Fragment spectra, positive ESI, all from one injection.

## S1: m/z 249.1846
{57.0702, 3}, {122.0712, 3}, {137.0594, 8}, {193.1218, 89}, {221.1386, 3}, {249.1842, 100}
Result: Composition C16H25O2+; not identified further. Retention 19.0 min.
Peak formulas, by exact mass: 137.0594 C8H9O2+; 193.1218 C12H17O2+ loss of C4H8; 249.1842 C16H25O2+ precursor

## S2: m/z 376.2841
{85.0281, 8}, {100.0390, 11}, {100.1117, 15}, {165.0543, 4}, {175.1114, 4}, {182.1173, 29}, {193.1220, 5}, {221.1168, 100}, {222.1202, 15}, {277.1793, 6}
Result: Composition C23H38NO3+; not identified further. Retention 19.0 min.
Peak formulas, by exact mass: 85.0281 C4H5O2+; 100.0390 C4H6NO2+; 100.1117 C6H14N+; 165.0543 C9H9O3+; 182.1173 C10H16NO2+; 193.1220 C12H17O2+; 221.1168 C13H17O3+; 277.1793 C17H25O3+ loss of C6H13N

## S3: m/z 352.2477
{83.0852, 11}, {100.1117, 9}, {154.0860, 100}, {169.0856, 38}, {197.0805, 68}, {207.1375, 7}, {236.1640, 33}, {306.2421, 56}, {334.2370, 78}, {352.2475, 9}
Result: Composition C20H34NO4+; not identified further. Retention 19.0 min.
Peak formulas, by exact mass: 83.0852 C6H11+; 100.1117 C6H14N+; 154.0860 C8H12NO2+; 169.0856 C9H13O3+; 197.0805 C10H13O4+; 207.1375 C13H19O2+; 236.1640 C14H22NO2+; 306.2421 C19H32NO2+ loss of CH2O2; 334.2370 C20H32NO3+ loss of H2O; 352.2475 C20H34NO4+ precursor

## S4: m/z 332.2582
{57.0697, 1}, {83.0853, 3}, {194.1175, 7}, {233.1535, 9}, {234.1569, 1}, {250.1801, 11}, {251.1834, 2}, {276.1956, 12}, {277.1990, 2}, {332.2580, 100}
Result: C21H34NO2+; most likely C21H33NO2 as [M+H]+. No structure assigned. Class: Benzene and substituted derivatives. Retention 19.2 min.
Peak formulas, by exact mass: 57.0697 C4H9+; 83.0853 C6H11+; 194.1175 C11H16NO2+; 233.1535 C15H21O2+ loss of C6H13N; 250.1801 C15H24NO2+ loss of C6H10; 276.1956 C17H26NO2+ loss of C4H8; 332.2580 C21H34NO2+ precursor
Possible structures for C21H33NO2 [M+H]+ (probability): 0.43 3,5-ditert-butyl-N-cyclohexyl-4-hydroxybenzamide, CC(C)(C)c1cc(C(=O)NC2CCCCC2)cc(C(C)(C)C)c1O; 0.03 CC(C)(C)c1cc(C2=NC(C(C)(C)C)CO2)c(O)c(C(C)(C)C)c1; 0.54 other

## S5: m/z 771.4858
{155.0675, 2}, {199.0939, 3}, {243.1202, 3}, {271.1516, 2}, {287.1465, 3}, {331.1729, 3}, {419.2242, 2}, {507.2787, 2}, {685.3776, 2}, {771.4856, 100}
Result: C39H72NaO13+; most likely C39H72O13 as [M+Na]+. No structure assigned. Class: Benzene and substituted derivatives. Retention 19.3 min.
Peak formulas, by exact mass: 155.0675 C6H12NaO3+; 199.0939 C8H16NaO4+; 243.1202 C10H20NaO5+; 271.1516 C12H24NaO5+; 287.1465 C12H24NaO6+; 331.1729 C14H28NaO7+; 419.2242 C18H36NaO9+; 685.3776 C33H58NaO13+ loss of C6H14; 771.4856 C39H72NaO13+ precursor

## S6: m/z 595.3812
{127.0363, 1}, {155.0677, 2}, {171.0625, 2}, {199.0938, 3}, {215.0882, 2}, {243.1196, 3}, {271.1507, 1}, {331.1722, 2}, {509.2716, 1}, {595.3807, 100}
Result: C31H56NaO9+; most likely C31H56O9 as [M+Na]+. No structure assigned. Class: Benzene and substituted derivatives. Retention 19.3 min.
Peak formulas, by exact mass: 127.0363 C4H8NaO3+; 155.0677 C6H12NaO3+; 171.0625 C6H12NaO4+; 199.0938 C8H16NaO4+; 215.0882 C8H16NaO5+; 243.1196 C10H20NaO5+; 271.1507 C12H24NaO5+; 331.1722 C14H28NaO7+; 509.2716 C25H42NaO9+ loss of C6H14; 595.3807 C31H56NaO9+ precursor
Possible structures for C31H56O9 [M+Na]+ (probability): 0.34 CCCCCCC(C)(C)c1ccc(OCCOCCOCCOCCOCCOCCOCCOCCO)cc1; 0.03 CCC(C)(C)CC(C)(C)c1ccc(OCCOCCOCCOCCOCCOCCOCCOCCO)cc1 (in silico); 0.63 other

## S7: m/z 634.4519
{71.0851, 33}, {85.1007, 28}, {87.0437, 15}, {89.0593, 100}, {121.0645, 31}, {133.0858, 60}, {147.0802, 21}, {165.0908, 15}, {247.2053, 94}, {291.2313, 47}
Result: Level 3: C33H60O10 | [M+NH4]+ | Nonoxynol-9 or isomer | C(COCCOCCOc1ccc(CCCCCCCCC)cc1)OCCOCCOCCOCCOCCOCCO. Compound class: Benzenoids > Phenol ethers. Retention 19.3 min.
Peak formulas, by exact mass: 71.0851 C5H11+; 85.1007 C6H13+; 87.0437 C4H7O2+; 89.0593 C4H9O2+; 121.0645 C8H9O+; 133.0858 C6H13O3+; 147.0802 C10H11O+; 165.0908 C10H13O2+; 247.2053 C17H27O+; 291.2313 C19H31O2+

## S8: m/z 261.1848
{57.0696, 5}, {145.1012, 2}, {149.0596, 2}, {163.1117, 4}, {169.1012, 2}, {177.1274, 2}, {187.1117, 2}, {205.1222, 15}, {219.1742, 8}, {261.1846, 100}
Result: Composition C17H25O2+; not identified further. Retention 19.6 min.
Peak formulas, by exact mass: 57.0696 C4H9+; 145.1012 C11H13+; 149.0596 C9H9O2+; 163.1117 C11H15O+ loss of C6H10O; 177.1274 C12H17O+ loss of C5H8O; 187.1117 C13H15O+ loss of C4H10O; 205.1222 C13H17O2+ loss of C4H8; 219.1742 C15H23O+ loss of C2H2O; 261.1846 C17H25O2+ precursor

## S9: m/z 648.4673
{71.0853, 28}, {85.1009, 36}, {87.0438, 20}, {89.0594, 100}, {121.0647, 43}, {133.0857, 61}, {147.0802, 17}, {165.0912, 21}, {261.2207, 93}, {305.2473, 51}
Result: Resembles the [M+NH4]+ spectrum of Nonoxynol-9 (CCCCCCCCCc1ccc(OCCOCCOCCOCCOCCOCCOCCOCCOCCO)cc1, m/z 634.4525); the precursor differs by +CH2. So [M+NH4]+ of C34H62O10. The scaffold is a hypothesis. Retention 19.7 min.
Peak formulas, by exact mass: 71.0853 C5H11+; 85.1009 C6H13+; 87.0438 C4H7O2+; 121.0647 C8H9O+; 147.0802 C10H11O+; 165.0912 C10H13O2+; 261.2207 C18H29O+; 305.2473 C20H33O2+

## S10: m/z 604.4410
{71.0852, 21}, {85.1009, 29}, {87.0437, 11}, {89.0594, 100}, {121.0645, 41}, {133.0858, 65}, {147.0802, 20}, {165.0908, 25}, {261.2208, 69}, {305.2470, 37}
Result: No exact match. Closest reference: Nonoxynol-9, CCCCCCCCCc1ccc(OCCOCCOCCOCCOCCOCCOCCOCCOCCO)cc1 ([M+NH4]+ 634.4525), shifted by -30.0106 (-CH2O). So [M+NH4]+ of C32H58O9. Treat the relationship as a lead only. Retention 19.7 min.
Peak formulas, by exact mass: 71.0852 C5H11+; 85.1009 C6H13+; 87.0437 C4H7O2+; 121.0645 C8H9O+; 147.0802 C10H11O+; 165.0908 C10H13O2+; 261.2208 C18H29O+; 305.2470 C20H33O2+

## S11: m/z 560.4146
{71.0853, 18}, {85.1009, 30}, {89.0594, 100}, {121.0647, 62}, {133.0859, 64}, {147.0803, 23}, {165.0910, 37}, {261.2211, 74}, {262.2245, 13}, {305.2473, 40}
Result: C30H58NO8+; most likely C30H54O8 as [M+NH4]+. No structure assigned. Retention 19.8 min.
Peak formulas, by exact mass: 71.0853 C5H11+; 85.1009 C6H13+; 121.0647 C8H9O+; 147.0803 C10H11O+; 165.0910 C10H13O2+; 261.2211 C18H29O+; 305.2473 C20H33O2+

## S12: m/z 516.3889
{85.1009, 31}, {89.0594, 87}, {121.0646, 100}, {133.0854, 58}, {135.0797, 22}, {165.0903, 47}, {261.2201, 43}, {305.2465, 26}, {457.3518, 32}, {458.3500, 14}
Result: C28H54NO7+; most likely C28H50O7 as [M+NH4]+. No structure assigned. Retention 20.0 min.
Peak formulas, by exact mass: 85.1009 C6H13+; 121.0646 C8H9O+; 135.0797 C9H11O+; 165.0903 C10H13O2+; 261.2201 C18H29O+; 457.3518 C26H49O6+ loss of C2H5NO
Possible structures for C28H50O7 [M+NH4]+ (probability): 0.15 CCCCCCCCCCc1ccc(OCCOCCOCCOCCOCCOCCO)cc1; 0.85 other

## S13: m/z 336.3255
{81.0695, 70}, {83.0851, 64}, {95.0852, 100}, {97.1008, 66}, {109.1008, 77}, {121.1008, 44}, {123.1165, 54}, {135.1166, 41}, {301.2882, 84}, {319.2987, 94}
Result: C22H42NO+; most likely C22H41NO as [M+H]+. No structure assigned. Retention 20.0 min.
Peak formulas, by exact mass: 81.0695 C6H9+; 83.0851 C6H11+; 95.0852 C7H11+; 97.1008 C7H13+; 109.1008 C8H13+; 121.1008 C9H13+; 123.1165 C9H15+; 135.1166 C10H15+; 301.2882 C22H37+ loss of H2O + NH3; 319.2987 C22H39O+ loss of NH3

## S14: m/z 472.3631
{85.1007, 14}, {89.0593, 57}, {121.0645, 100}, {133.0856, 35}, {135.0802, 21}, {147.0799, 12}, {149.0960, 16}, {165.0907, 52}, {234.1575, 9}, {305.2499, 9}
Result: C26H50NO6+; most likely C26H46O6 as [M+NH4]+. No structure assigned. Retention 20.0 min.
Peak formulas, by exact mass: 85.1007 C6H13+; 121.0645 C8H9O+; 135.0802 C9H11O+; 147.0799 C10H11O+; 149.0960 C10H13O+; 165.0907 C10H13O2+

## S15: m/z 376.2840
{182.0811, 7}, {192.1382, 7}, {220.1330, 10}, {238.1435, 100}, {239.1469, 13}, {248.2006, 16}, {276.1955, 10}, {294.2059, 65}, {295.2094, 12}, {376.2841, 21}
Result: C23H38NO3+; most likely C23H37NO3 as [M+H]+. No structure assigned. Retention 20.2 min.
Peak formulas, by exact mass: 182.0811 C9H12NO3+; 192.1382 C12H18NO+; 220.1330 C13H18NO2+; 238.1435 C13H20NO3+; 248.2006 C16H26NO+; 276.1955 C17H26NO2+; 294.2059 C17H28NO3+ loss of C6H10; 376.2841 C23H38NO3+ precursor

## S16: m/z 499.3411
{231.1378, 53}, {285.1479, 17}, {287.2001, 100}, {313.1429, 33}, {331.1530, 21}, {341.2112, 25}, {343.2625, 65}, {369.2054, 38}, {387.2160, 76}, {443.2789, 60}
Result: Composition C31H47O5+; not identified further. Retention 20.4 min.
Peak formulas, by exact mass: 231.1378 C15H19O2+; 285.1479 C18H21O3+; 287.2001 C19H27O2+; 313.1429 C19H21O4+; 331.1530 C19H23O5+; 341.2112 C22H29O3+; 343.2625 C23H35O2+; 369.2054 C23H29O4+; 387.2160 C23H31O5+; 443.2789 C27H39O5+ loss of C4H8

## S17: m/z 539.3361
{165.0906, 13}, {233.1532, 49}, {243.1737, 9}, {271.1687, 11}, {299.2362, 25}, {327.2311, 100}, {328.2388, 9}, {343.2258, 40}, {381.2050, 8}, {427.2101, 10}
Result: Tentative composition C33H47O6+. Retention 20.5 min.
Peak formulas, by exact mass: 165.0906 C10H13O2+; 233.1532 C15H21O2+; 243.1737 C17H23O+; 271.1687 C18H23O2+; 299.2362 C21H31O+; 327.2311 C22H31O2+; 343.2258 C22H31O3+; 381.2050 C24H29O4+; 427.2101 C25H31O6+

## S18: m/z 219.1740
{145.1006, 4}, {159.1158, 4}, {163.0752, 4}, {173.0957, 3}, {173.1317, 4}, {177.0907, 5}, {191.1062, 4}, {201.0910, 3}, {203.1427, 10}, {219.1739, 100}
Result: Composition C15H23O+; not identified further. Retention 20.6 min.
Peak formulas, by exact mass: 145.1006 C11H13+ loss of C4H10O; 159.1158 C12H15+ loss of C3H8O; 173.1317 C13H17+ loss of C2H6O; 203.1427 C14H19O+ loss of CH4; 219.1739 C15H23O+ precursor

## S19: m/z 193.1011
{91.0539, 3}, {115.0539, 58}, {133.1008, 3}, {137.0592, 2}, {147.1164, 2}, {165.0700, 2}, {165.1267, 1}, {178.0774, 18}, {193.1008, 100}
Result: Composition C15H13+; not identified further. Retention 20.8 min.
Peak formulas, by exact mass: 91.0539 C7H7+; 115.0539 C9H7+ loss of C6H6; 178.0774 C14H10+•; 193.1008 C15H13+ precursor

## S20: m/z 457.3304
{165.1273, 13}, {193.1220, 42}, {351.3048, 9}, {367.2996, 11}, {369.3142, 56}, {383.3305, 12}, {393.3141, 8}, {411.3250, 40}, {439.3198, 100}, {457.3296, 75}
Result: Level 4: C29H45O4+. Retention 21.0 min.
Peak formulas, by exact mass: 165.1273 C11H17O+; 193.1220 C12H17O2+; 351.3048 C26H39+; 367.2996 C26H39O+ loss of C3H6O3; 369.3142 C26H41O+ loss of C3H4O3; 383.3305 C27H43O+ loss of C2H2O3; 393.3141 C28H41O+ loss of CH2O2 + H2O; 411.3250 C28H43O2+ loss of CH2O2; 439.3198 C29H43O3+ loss of H2O; 457.3296 C29H45O4+ precursor

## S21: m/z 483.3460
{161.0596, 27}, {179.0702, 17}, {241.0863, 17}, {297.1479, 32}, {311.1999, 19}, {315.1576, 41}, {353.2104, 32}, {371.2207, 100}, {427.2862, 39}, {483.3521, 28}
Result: Composition C31H47O4+; not identified further. Retention 21.1 min.
Peak formulas, by exact mass: 161.0596 C10H9O2+; 179.0702 C10H11O3+; 241.0863 C15H13O3+; 297.1479 C19H21O3+; 311.1999 C21H27O2+; 315.1576 C19H23O4+; 353.2104 C23H29O3+; 371.2207 C23H31O4+

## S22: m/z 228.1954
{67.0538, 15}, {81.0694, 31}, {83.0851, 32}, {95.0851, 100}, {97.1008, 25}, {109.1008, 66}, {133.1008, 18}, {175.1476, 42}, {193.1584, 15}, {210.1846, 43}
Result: Composition C13H26NO2+; not identified further. Class: Fatty Acyls. Retention 21.2 min.
Peak formulas, by exact mass: 67.0538 C5H7+; 81.0694 C6H9+; 83.0851 C6H11+; 95.0851 C7H11+; 97.1008 C7H13+; 109.1008 C8H13+; 133.1008 C10H13+ loss of C3H13NO2; 175.1476 C13H19+ loss of 2 H2O + NH3; 193.1584 C13H21O+ loss of H2O + NH3; 210.1846 C13H24NO+ loss of H2O

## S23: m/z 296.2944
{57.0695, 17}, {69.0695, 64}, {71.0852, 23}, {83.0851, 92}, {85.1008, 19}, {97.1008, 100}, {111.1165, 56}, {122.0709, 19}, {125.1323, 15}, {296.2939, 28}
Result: C19H38NO+; most likely C19H37NO as [M+H]+. No structure assigned. Retention 21.4 min.
Peak formulas, by exact mass: 57.0695 C4H9+; 69.0695 C5H9+; 71.0852 C5H11+; 83.0851 C6H11+; 85.1008 C6H13+; 97.1008 C7H13+; 111.1165 C8H15+; 125.1323 C9H17+; 296.2939 C19H38NO+ precursor

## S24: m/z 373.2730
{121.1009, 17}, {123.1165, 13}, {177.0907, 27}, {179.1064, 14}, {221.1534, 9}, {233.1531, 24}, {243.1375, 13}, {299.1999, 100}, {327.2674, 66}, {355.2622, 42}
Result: Composition C24H37O3+; not identified further. Retention 21.4 min.
Peak formulas, by exact mass: 121.1009 C9H13+; 123.1165 C9H15+; 177.0907 C11H13O2+; 179.1064 C11H15O2+; 221.1534 C14H21O2+; 233.1531 C15H21O2+; 243.1375 C16H19O2+; 299.1999 C20H27O2+ loss of C4H10O; 327.2674 C23H35O+ loss of CH2O2; 355.2622 C24H35O2+ loss of H2O

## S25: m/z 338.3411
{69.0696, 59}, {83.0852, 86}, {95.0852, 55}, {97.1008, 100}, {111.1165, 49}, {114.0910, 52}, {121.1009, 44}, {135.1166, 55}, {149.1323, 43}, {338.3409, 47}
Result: Lipid FA 22:1 amide (C22H43NO, [M+H]+), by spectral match. Class: fatty acid amide. Retention 22.1 min.
Peak formulas, by exact mass: 69.0696 C5H9+; 83.0852 C6H11+; 95.0852 C7H11+; 97.1008 C7H13+; 111.1165 C8H15+; 114.0910 C6H12NO+; 121.1009 C9H13+; 135.1166 C10H15+; 149.1323 C11H17+; 338.3409 C22H44NO+ precursor

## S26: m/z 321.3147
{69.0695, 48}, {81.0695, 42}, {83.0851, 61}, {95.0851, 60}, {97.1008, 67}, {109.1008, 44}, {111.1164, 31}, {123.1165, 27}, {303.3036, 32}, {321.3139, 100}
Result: Composition C22H41O+; not identified further. Class: Fatty Acyls. Retention 22.2 min.
Peak formulas, by exact mass: 69.0695 C5H9+; 81.0695 C6H9+; 83.0851 C6H11+; 95.0851 C7H11+; 97.1008 C7H13+; 109.1008 C8H13+; 111.1164 C8H15+; 123.1165 C9H15+; 303.3036 C22H39+ loss of H2O; 321.3139 C22H41O+ precursor

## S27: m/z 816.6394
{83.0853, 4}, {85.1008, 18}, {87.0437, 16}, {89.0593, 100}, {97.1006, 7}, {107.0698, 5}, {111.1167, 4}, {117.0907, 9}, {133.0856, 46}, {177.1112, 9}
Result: C42H90NO13+; most likely C42H86O13 as [M+NH4]+. No structure assigned. Class: Organooxygen compounds. Retention 22.3 min.
Peak formulas, by exact mass: 83.0853 C6H11+; 85.1008 C6H13+; 87.0437 C4H7O2+; 89.0593 C4H9O2+; 97.1006 C7H13+; 107.0698 C4H11O3+; 111.1167 C8H15+; 117.0907 C6H13O2+; 133.0856 C6H13O3+; 177.1112 C8H17O4+
Possible structures for C42H86O13 [M+NH4]+ (probability): 0.49 CCCCCCCCCCCCCCCCCCOCCOCCOCCOCCOCCOCCOCCOCCOCCOCCOCCOCCO; 0.51 other

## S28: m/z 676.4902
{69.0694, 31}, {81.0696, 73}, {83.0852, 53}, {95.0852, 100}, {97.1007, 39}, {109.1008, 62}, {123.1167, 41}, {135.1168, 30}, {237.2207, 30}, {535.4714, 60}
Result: Lipid: PE 31:1 (C36H70NO8P, [M+H]+). Only the total of carbons and double bonds is known. Retention 24.9 min.
Peak formulas, by exact mass: 69.0694 C5H9+; 81.0696 C6H9+; 83.0852 C6H11+; 95.0852 C7H11+; 97.1007 C7H13+; 109.1008 C8H13+; 123.1167 C9H15+; 135.1168 C10H15+; 237.2207 C16H29O+; 535.4714 C34H63O4+

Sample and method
Organism: Ostreopsis
Instrument: LTQ Orbitrap Elite
Sample metadata: extract: PPL solid phase extraction at pH 8; material: culture supernatant
Project: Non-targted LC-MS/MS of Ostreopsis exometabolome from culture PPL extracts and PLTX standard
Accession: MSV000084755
